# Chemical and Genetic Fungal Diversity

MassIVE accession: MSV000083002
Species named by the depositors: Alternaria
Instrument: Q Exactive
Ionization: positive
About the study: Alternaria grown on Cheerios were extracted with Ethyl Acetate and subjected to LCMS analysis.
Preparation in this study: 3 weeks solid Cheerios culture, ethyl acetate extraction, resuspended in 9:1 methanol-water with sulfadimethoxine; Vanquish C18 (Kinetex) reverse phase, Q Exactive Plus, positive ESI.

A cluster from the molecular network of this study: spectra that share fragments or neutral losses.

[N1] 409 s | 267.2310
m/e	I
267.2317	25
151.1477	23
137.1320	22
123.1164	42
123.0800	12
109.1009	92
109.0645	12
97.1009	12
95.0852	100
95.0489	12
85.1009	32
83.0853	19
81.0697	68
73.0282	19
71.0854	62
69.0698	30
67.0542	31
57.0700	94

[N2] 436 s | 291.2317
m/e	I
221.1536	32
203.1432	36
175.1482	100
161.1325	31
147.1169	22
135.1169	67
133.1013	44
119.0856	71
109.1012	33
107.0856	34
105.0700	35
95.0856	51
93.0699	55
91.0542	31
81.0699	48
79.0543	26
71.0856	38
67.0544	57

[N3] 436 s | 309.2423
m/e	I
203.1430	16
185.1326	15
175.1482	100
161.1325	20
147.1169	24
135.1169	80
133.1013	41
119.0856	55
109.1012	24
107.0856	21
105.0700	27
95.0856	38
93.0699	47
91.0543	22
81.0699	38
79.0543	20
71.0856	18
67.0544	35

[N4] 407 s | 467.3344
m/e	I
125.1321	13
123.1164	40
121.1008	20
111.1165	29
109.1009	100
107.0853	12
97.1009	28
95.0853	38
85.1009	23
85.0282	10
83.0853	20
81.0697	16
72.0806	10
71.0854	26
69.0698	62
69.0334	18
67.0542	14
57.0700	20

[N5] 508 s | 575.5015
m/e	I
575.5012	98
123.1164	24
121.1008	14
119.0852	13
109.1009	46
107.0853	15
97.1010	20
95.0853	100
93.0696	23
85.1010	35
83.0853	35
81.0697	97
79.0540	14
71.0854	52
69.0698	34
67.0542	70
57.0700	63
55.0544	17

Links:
N5 vs N1: delta m/z 308.2705, +C20H36O2
N4 vs N1: delta m/z 200.1034, +C10H16O4
N2 vs N1: delta m/z 24.0007, +C2
N3 vs N2: delta m/z 18.0107, +H2O

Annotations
N5: C37H67O4+; most likely C37H68O5 as [M+H-H2O]+. No structure assigned. Likely class: Glycerolipids.
N1: Ion formula C17H31O2+; adduct and structure open. Confidence 0.98.
N4: Tentative composition C27H47O6+. This ion alone may not settle the call. Confidence 0.68.
N2: Ion formula C19H31O2+; adduct and structure open.
N3: Ion formula C19H33O3+; adduct and structure open.
